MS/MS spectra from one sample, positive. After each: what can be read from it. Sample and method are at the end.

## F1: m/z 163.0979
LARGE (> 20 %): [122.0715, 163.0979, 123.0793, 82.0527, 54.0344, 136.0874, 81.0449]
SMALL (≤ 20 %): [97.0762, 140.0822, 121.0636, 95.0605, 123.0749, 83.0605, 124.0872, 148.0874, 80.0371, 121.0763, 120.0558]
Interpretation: The ion is C8H11N4+. Estimated probability 1.00. RT 7.3 min.
Peaks: 54.0344 C3H4N+ loss of C5H7N3; 81.0449 C4H5N2+ loss of C4H6N2; 83.0605 C4H7N2+ loss of C4H4N2; 95.0605 C5H7N2+ loss of C3H4N2; 97.0762 C5H9N2+ loss of C3H2N2; 120.0558 C6H6N3+ loss of C2H5N; 121.0636 C6H7N3+•; 121.0763 C7H9N2+ loss of CH2N2; 122.0715 C6H8N3+ loss of C2H3N; 123.0793 C6H9N3+•; 124.0872 C6H10N3+ loss of C2HN; 136.0874 C7H10N3+ loss of HCN; 163.0979 precursor

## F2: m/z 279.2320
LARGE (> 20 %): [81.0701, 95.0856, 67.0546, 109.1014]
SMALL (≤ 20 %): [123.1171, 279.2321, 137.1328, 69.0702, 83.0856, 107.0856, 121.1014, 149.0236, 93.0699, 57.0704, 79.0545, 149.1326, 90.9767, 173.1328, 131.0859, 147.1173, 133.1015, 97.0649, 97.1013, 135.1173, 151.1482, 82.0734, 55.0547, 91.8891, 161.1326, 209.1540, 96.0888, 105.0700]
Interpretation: The ion is C18H31O2+. Estimated probability 1.00. RT 6.8 min.
Peaks: 55.0547 C4H7+; 57.0704 C4H9+; 67.0546 C5H7+; 69.0702 C5H9+; 79.0545 C6H7+; 81.0701 C6H9+ loss of C12H22O2; 83.0856 C6H11+ loss of C12H20O2; 93.0699 C7H9+ loss of C11H22O2; 95.0856 C7H11+ loss of C11H20O2; 97.0649 C6H9O+ loss of C12H22O; 97.1013 C7H13+ loss of C11H18O2; 105.0700 C8H9+ loss of C10H22O2; 107.0856 C8H11+ loss of C10H20O2; 109.1014 C8H13+ loss of C10H18O2; 121.1014 C9H13+ loss of C9H18O2; 123.1171 C9H15+ loss of C9H16O2; 131.0859 C10H11+ loss of C8H20O2; 133.1015 C10H13+ loss of C8H18O2; 135.1173 C10H15+ loss of C8H16O2; 137.1328 C10H17+ loss of C8H14O2; 147.1173 C11H15+ loss of C7H16O2; 149.1326 C11H17+ loss of C7H14O2; 151.1482 C11H19+ loss of C7H12O2; 161.1326 C12H17+ loss of C6H14O2; 209.1540 C13H21O2+ loss of C5H10; 279.2321 precursor

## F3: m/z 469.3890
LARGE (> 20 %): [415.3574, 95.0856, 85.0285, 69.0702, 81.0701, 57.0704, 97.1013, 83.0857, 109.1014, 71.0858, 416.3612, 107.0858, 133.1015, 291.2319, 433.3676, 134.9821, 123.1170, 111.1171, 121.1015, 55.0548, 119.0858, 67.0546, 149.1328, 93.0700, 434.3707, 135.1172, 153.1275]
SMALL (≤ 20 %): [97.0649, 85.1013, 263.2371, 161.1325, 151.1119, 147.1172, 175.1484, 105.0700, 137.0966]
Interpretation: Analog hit: MG 24:1 | [M+H]+ | delta +27.9949 | +CO. Likely C28H52O5, observed as [M+H]+. Treat the relationship as a lead only. RT 6.8 min.
Peaks: 55.0548 C4H7+; 57.0704 C4H9+; 67.0546 C5H7+; 69.0702 C5H9+; 71.0858 C5H11+; 81.0701 C6H9+; 83.0857 C6H11+; 85.0285 C4H5O2+; 85.1013 C6H13+; 93.0700 C7H9+; 95.0856 C7H11+; 97.0649 C6H9O+; 97.1013 C7H13+; 105.0700 C8H9+; 107.0858 C8H11+; 109.1014 C8H13+; 111.1171 C8H15+; 119.0858 C9H11+; 121.1015 C9H13+; 123.1170 C9H15+; 133.1015 C10H13+; 135.1172 C10H15+; 137.0966 C9H13O+; 147.1172 C11H15+; 149.1328 C11H17+; 151.1119 C10H15O+; 153.1275 C10H17O+; 161.1325 C12H17+; 175.1484 C13H19+

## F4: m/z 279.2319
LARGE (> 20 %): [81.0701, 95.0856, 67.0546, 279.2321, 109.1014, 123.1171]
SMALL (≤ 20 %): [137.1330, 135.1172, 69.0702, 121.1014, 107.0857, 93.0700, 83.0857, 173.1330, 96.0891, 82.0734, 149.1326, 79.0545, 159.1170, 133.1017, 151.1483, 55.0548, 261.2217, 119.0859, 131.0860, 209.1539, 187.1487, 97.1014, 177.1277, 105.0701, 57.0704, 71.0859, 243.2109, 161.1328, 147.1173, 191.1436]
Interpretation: The ion is C18H31O2+. Class: Fatty Acyls. Estimated probability 1.00. RT 7.4 min.
Peaks: 55.0548 C4H7+; 57.0704 C4H9+; 67.0546 C5H7+; 69.0702 C5H9+; 71.0859 C5H11+; 79.0545 C6H7+; 81.0701 C6H9+ loss of C12H22O2; 83.0857 C6H11+ loss of C12H20O2; 93.0700 C7H9+ loss of C11H22O2; 95.0856 C7H11+ loss of C11H20O2; 97.1014 C7H13+ loss of C11H18O2; 105.0701 C8H9+ loss of C10H22O2; 107.0857 C8H11+ loss of C10H20O2; 109.1014 C8H13+ loss of C10H18O2; 119.0859 C9H11+ loss of C9H20O2; 121.1014 C9H13+ loss of C9H18O2; 123.1171 C9H15+ loss of C9H16O2; 131.0860 C10H11+ loss of C8H20O2; 133.1017 C10H13+ loss of C8H18O2; 135.1172 C10H15+ loss of C8H16O2; 137.1330 C10H17+ loss of C8H14O2; 147.1173 C11H15+ loss of C7H16O2; 149.1326 C11H17+ loss of C7H14O2; 151.1483 C11H19+ loss of C7H12O2; 161.1328 C12H17+ loss of C6H14O2; 177.1277 C12H17O+ loss of C6H14O; 191.1436 C13H19O+ loss of C5H12O; 209.1539 C13H21O2+ loss of C5H10; 243.2109 C18H27+ loss of 2 H2O; 261.2217 C18H29O+ loss of H2O; 279.2321 precursor

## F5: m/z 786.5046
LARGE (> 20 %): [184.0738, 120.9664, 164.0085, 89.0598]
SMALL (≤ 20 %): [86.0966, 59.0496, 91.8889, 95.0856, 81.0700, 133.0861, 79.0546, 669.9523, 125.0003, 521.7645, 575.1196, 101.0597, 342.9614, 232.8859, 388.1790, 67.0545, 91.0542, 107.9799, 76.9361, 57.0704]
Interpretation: The ion is C43H74NNaO8P+. This ion alone may not settle the call. Estimated probability 0.98. RT 6.7 min.
Peaks: 57.0704 C4H9+; 59.0496 C3H7O+; 67.0545 C5H7+; 79.0546 C6H7+; 81.0700 C6H9+; 86.0966 C5H12N+; 91.0542 C7H7+; 95.0856 C7H11+; 101.0597 C5H9O2+; 164.0085 C2H8NNaO4P+

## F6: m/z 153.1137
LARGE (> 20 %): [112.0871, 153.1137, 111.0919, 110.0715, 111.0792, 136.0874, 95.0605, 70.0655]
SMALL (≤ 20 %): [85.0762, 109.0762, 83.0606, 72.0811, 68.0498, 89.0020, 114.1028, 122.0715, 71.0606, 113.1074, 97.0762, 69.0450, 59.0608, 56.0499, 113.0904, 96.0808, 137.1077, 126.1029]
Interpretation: The ion is C7H13N4+. Estimated probability 1.00. RT 7.3 min.
Peaks: 56.0499 C3H6N+ loss of C4H7N3; 59.0608 C2H7N2+ loss of C5H6N2; 68.0498 C4H6N+ loss of C3H7N3; 69.0450 C3H5N2+ loss of C4H8N2; 70.0655 C4H8N+ loss of C3H5N3; 71.0606 C3H7N2+ loss of C4H6N2; 72.0811 C4H10N+ loss of C3H3N3; 83.0606 C4H7N2+ loss of C3H6N2; 85.0762 C4H9N2+ loss of C3H4N2; 95.0605 C5H7N2+ loss of C2H6N2; 96.0808 C6H10N+ loss of CH3N3; 97.0762 C5H9N2+ loss of C2H4N2; 109.0762 C6H9N2+ loss of CH4N2; 110.0715 C5H8N3+ loss of C2H5N; 111.0919 C6H11N2+ loss of CH2N2; 112.0871 C5H10N3+ loss of C2H3N; 113.1074 C6H13N2+ loss of CN2; 114.1028 C5H12N3+ loss of C2HN; 122.0715 C6H8N3+ loss of CH5N; 126.1029 C6H12N3+ loss of HCN; 136.0874 C7H10N3+ loss of NH3; 153.1137 precursor

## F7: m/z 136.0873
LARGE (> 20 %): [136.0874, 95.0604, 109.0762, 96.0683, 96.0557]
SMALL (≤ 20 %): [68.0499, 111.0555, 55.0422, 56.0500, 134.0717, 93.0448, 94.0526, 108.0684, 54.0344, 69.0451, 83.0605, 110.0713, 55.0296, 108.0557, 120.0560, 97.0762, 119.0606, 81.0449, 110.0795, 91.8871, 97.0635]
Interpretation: The ion is C7H10N3+. Estimated probability 0.94. RT 7.3 min.
Peaks: 54.0344 C3H4N+ loss of C4H6N2; 55.0296 C2H3N2+ loss of C5H7N; 56.0500 C3H6N+ loss of C4H4N2; 68.0499 C4H6N+ loss of C3H4N2; 69.0451 C3H5N2+ loss of C4H5N; 81.0449 C4H5N2+ loss of C3H5N; 83.0605 C4H7N2+ loss of C3H3N; 93.0448 C5H5N2+ loss of C2H5N; 94.0526 C5H6N2+•; 95.0604 C5H7N2+ loss of C2H3N; 96.0557 C4H6N3+ loss of C3H4; 97.0762 C5H9N2+ loss of C2HN; 108.0557 C5H6N3+ loss of C2H4; 108.0684 C6H8N2+•; 109.0762 C6H9N2+ loss of HCN; 110.0713 C5H8N3+ loss of C2H2; 119.0606 C7H7N2+ loss of NH3; 120.0560 C6H6N3+ loss of CH4; 136.0874 precursor

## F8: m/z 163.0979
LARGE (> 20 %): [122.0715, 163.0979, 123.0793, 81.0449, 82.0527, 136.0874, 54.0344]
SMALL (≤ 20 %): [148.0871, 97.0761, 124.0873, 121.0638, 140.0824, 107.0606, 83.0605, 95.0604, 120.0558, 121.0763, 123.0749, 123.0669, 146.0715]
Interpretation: The ion is C8H11N4+. Estimated probability 1.00. RT 7.1 min.
Peaks: 54.0344 C3H4N+ loss of C5H7N3; 81.0449 C4H5N2+ loss of C4H6N2; 83.0605 C4H7N2+ loss of C4H4N2; 95.0604 C5H7N2+ loss of C3H4N2; 97.0761 C5H9N2+ loss of C3H2N2; 107.0606 C6H7N2+ loss of C2H4N2; 120.0558 C6H6N3+ loss of C2H5N; 121.0638 C6H7N3+•; 121.0763 C7H9N2+ loss of CH2N2; 122.0715 C6H8N3+ loss of C2H3N; 123.0669 C5H7N4+ loss of C3H4; 123.0793 C6H9N3+•; 124.0873 C6H10N3+ loss of C2HN; 136.0874 C7H10N3+ loss of HCN; 146.0715 C8H8N3+ loss of NH3; 163.0979 precursor

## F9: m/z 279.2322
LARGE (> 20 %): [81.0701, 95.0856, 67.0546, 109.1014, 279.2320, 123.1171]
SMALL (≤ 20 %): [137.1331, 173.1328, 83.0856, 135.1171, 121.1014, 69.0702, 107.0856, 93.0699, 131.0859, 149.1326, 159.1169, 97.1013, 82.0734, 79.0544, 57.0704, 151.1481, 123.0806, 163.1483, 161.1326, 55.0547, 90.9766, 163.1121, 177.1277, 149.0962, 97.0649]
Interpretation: The ion is C18H31O2+. Class: Fatty Acyls. Estimated probability 1.00. RT 7.2 min.
Peaks: 55.0547 C4H7+; 57.0704 C4H9+; 67.0546 C5H7+; 69.0702 C5H9+; 79.0544 C6H7+; 81.0701 C6H9+ loss of C12H22O2; 83.0856 C6H11+ loss of C12H20O2; 93.0699 C7H9+ loss of C11H22O2; 95.0856 C7H11+ loss of C11H20O2; 97.0649 C6H9O+ loss of C12H22O; 97.1013 C7H13+ loss of C11H18O2; 107.0856 C8H11+ loss of C10H20O2; 109.1014 C8H13+ loss of C10H18O2; 121.1014 C9H13+ loss of C9H18O2; 123.0806 C8H11O+ loss of C10H20O; 123.1171 C9H15+ loss of C9H16O2; 131.0859 C10H11+ loss of C8H20O2; 135.1171 C10H15+ loss of C8H16O2; 137.1331 C10H17+ loss of C8H14O2; 149.0962 C10H13O+ loss of C8H18O; 149.1326 C11H17+ loss of C7H14O2; 151.1481 C11H19+ loss of C7H12O2; 161.1326 C12H17+ loss of C6H14O2; 163.1121 C11H15O+ loss of C7H16O; 163.1483 C12H19+ loss of C6H12O2; 177.1277 C12H17O+ loss of C6H14O; 279.2320 precursor

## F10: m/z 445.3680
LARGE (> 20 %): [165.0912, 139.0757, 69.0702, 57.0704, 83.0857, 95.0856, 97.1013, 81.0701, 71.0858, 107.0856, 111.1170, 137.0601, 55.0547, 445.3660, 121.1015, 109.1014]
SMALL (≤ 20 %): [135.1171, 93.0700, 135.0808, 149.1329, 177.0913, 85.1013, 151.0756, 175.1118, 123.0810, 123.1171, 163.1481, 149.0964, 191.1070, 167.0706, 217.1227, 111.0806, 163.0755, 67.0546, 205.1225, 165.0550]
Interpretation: The ion is C29H49O3+. Estimated probability 0.98. RT 7.2 min.
Peaks: 55.0547 C4H7+; 57.0704 C4H9+; 67.0546 C5H7+; 69.0702 C5H9+; 71.0858 C5H11+; 81.0701 C6H9+; 83.0857 C6H11+; 85.1013 C6H13+; 93.0700 C7H9+; 95.0856 C7H11+; 97.1013 C7H13+; 107.0856 C8H11+; 109.1014 C8H13+; 111.0806 C7H11O+; 111.1170 C8H15+; 121.1015 C9H13+; 123.0810 C8H11O+; 123.1171 C9H15+; 135.0808 C9H11O+; 135.1171 C10H15+; 137.0601 C8H9O2+; 139.0757 C8H11O2+; 149.0964 C10H13O+; 149.1329 C11H17+; 151.0756 C9H11O2+; 163.0755 C10H11O2+; 163.1481 C12H19+; 165.0550 C9H9O3+; 165.0912 C10H13O2+; 167.0706 C9H11O3+; 175.1118 C12H15O+; 177.0913 C11H13O2+; 191.1070 C12H15O2+; 205.1225 C13H17O2+; 217.1227 C14H17O2+; 445.3660 precursor
Possible structures for C29H48O3 [M+H]+ (probability): CC(=CC(=O)c1c(C)c(O)c(C)c(C)c1O)CCCC(C)CCCC(C)CCCC(C)C, p=0.06; CC(=CCC1=C(C)C(=O)C2(C)OC2(C)C1=O)CCCC(C)CCCC(C)CCCC(C)C, p=0.03; Cc1c(C)c2c(c(C=O)c1O)CCC(C)(CCCC(C)CCCC(C)CCCC(C)C)O2, p=0.03; Cc1cc2c(c(C)c1O)C(=O)CC(C)(CCCC(C)CCCC(C)CCCCC(C)C)O2 (in silico), p=0.03; other, p=0.85

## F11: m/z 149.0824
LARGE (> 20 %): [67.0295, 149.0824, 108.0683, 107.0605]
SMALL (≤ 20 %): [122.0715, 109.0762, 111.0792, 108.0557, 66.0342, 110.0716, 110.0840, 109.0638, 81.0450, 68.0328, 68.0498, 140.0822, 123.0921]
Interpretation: The ion is C7H9N4+. Estimated probability 1.00. RT 7.1 min.
Peaks: 66.0342 C4H4N+ loss of C3H5N3; 67.0295 C3H3N2+ loss of C4H6N2; 68.0498 C4H6N+ loss of C3H3N3; 81.0450 C4H5N2+ loss of C3H4N2; 107.0605 C6H7N2+ loss of CH2N2; 108.0557 C5H6N3+ loss of C2H3N; 108.0683 C6H8N2+•; 109.0762 C6H9N2+ loss of CN2; 110.0716 C5H8N3+ loss of C2HN; 122.0715 C6H8N3+ loss of HCN; 149.0824 precursor

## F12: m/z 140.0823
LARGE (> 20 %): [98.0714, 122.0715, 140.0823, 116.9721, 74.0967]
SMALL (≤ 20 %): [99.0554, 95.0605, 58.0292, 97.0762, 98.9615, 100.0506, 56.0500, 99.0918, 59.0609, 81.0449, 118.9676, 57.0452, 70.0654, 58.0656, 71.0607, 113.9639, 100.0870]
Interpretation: C6H10N3O+; most likely C6H9N3O as [M+H]+. No structure assigned. Estimated probability 0.91. RT 7.1 min.
Peaks: 56.0500 C3H6N+ loss of C3H4N2O; 57.0452 C2H5N2+ loss of C4H5NO; 58.0292 C2H4NO+ loss of C4H6N2; 58.0656 C3H8N+ loss of C3H2N2O; 59.0609 C2H7N2+ loss of C4H3NO; 70.0654 C4H8N+ loss of C2H2N2O; 71.0607 C3H7N2+ loss of C3H3NO; 81.0449 C4H5N2+ loss of C2H5NO; 95.0605 C5H7N2+ loss of CH3NO; 97.0762 C5H9N2+ loss of HNCO; 98.0714 C4H8N3+ loss of C2H2O; 99.0554 C4H7N2O+ loss of C2H3N; 100.0506 C3H6N3O+ loss of C3H4; 122.0715 C6H8N3+ loss of H2O; 140.0823 precursor

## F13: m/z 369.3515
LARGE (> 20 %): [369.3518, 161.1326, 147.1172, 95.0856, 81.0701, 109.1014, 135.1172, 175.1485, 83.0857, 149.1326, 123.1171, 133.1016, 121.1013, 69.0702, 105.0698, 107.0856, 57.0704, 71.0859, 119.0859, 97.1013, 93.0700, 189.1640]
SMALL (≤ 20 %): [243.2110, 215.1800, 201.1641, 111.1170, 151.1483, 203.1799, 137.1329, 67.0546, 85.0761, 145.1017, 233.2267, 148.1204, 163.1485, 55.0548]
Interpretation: The ion is C27H45+. Estimated probability 1.00. RT 7.4 min.
Peaks: 55.0548 C4H7+; 57.0704 C4H9+; 67.0546 C5H7+; 69.0702 C5H9+; 71.0859 C5H11+; 81.0701 C6H9+; 83.0857 C6H11+; 93.0700 C7H9+; 95.0856 C7H11+; 97.1013 C7H13+; 105.0698 C8H9+; 107.0856 C8H11+; 109.1014 C8H13+; 111.1170 C8H15+; 119.0859 C9H11+; 121.1013 C9H13+; 123.1171 C9H15+; 133.1016 C10H13+; 135.1172 C10H15+; 137.1329 C10H17+; 145.1017 C11H13+; 147.1172 C11H15+; 149.1326 C11H17+; 151.1483 C11H19+; 161.1326 C12H17+; 163.1485 C12H19+; 175.1485 C13H19+ loss of C14H26; 189.1640 C14H21+ loss of C13H24; 201.1641 C15H21+ loss of C12H24; 203.1799 C15H23+ loss of C12H22; 215.1800 C16H23+ loss of C11H22; 233.2267 C17H29+ loss of C10H16; 243.2110 C18H27+ loss of C9H18; 369.3518 precursor

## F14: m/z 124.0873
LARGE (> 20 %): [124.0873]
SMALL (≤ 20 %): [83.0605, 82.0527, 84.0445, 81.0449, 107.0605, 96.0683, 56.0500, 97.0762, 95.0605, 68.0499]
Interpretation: The ion is C6H10N3+. Estimated probability 1.00. RT 6.9 min.
Peaks: 56.0500 C3H6N+ loss of C3H4N2; 68.0499 C4H6N+ loss of C2H4N2; 81.0449 C4H5N2+ loss of C2H5N; 83.0605 C4H7N2+ loss of C2H3N; 95.0605 C5H7N2+ loss of CH3N; 97.0762 C5H9N2+ loss of HCN; 107.0605 C6H7N2+ loss of NH3; 124.0873 precursor

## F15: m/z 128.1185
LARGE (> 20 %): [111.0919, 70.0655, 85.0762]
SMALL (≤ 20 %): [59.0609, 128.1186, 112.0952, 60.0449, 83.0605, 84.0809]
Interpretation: The ion is C6H14N3+. Estimated probability 1.00. RT 7.3 min.
Peaks: 59.0609 C2H7N2+ loss of C4H7N; 70.0655 C4H8N+ loss of C2H6N2; 83.0605 C4H7N2+ loss of C2H7N; 84.0809 C5H10N+ loss of CH4N2; 85.0762 C4H9N2+ loss of C2H5N; 111.0919 C6H11N2+ loss of NH3; 128.1186 precursor
Possible structures for C6H13N3 [M+H]+ (probability): 2-(2-methyl-4,5-dihydroimidazol-1-yl)ethanamine, CC1=NCCN1CCN, p=0.10; other, p=0.90

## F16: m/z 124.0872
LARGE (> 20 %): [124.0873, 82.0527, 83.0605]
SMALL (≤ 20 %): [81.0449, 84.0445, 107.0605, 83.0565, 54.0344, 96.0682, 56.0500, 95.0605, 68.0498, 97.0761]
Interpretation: The ion is C6H10N3+. Estimated probability 1.00. RT 7.3 min.
Peaks: 54.0344 C3H4N+ loss of C3H6N2; 56.0500 C3H6N+ loss of C3H4N2; 68.0498 C4H6N+ loss of C2H4N2; 81.0449 C4H5N2+ loss of C2H5N; 83.0605 C4H7N2+ loss of C2H3N; 95.0605 C5H7N2+ loss of CH3N; 97.0761 C5H9N2+ loss of HCN; 107.0605 C6H7N2+ loss of NH3; 124.0873 precursor

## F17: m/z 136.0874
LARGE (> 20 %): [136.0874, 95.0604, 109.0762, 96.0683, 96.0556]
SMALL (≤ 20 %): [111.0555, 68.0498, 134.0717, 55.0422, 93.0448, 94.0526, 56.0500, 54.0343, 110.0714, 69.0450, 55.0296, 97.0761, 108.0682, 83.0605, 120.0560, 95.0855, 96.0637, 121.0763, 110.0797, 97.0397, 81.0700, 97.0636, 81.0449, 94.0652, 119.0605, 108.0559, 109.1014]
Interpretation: The ion is C7H10N3+. Estimated probability 0.94. RT 7.1 min.
Peaks: 54.0343 C3H4N+ loss of C4H6N2; 55.0296 C2H3N2+ loss of C5H7N; 56.0500 C3H6N+ loss of C4H4N2; 68.0498 C4H6N+ loss of C3H4N2; 69.0450 C3H5N2+ loss of C4H5N; 81.0449 C4H5N2+ loss of C3H5N; 81.0700 C6H9+ loss of CHN3; 83.0605 C4H7N2+ loss of C3H3N; 93.0448 C5H5N2+ loss of C2H5N; 94.0526 C5H6N2+•; 94.0652 C6H8N+ loss of CH2N2; 95.0604 C5H7N2+ loss of C2H3N; 96.0556 C4H6N3+ loss of C3H4; 97.0761 C5H9N2+ loss of C2HN; 108.0559 C5H6N3+ loss of C2H4; 109.0762 C6H9N2+ loss of HCN; 110.0714 C5H8N3+ loss of C2H2; 119.0605 C7H7N2+ loss of NH3; 120.0560 C6H6N3+ loss of CH4; 136.0874 precursor

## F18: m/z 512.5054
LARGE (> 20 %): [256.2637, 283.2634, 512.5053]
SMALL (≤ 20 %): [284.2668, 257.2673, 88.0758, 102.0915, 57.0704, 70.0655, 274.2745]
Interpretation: The ion is C32H66NO3+. Estimated probability 0.99. RT 7.2 min.
Peaks: 57.0704 C4H9+; 70.0655 C4H8N+; 88.0758 C4H10NO+; 102.0915 C5H12NO+; 256.2637 C16H34NO+; 274.2745 C16H36NO2+; 283.2634 C18H35O2+; 512.5053 precursor

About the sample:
Species: Homo sapiens
MS platform: Q Exactive
Study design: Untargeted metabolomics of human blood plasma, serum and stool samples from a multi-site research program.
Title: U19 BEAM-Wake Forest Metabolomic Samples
Keywords: Serum, Plasma, Fecal
Accession: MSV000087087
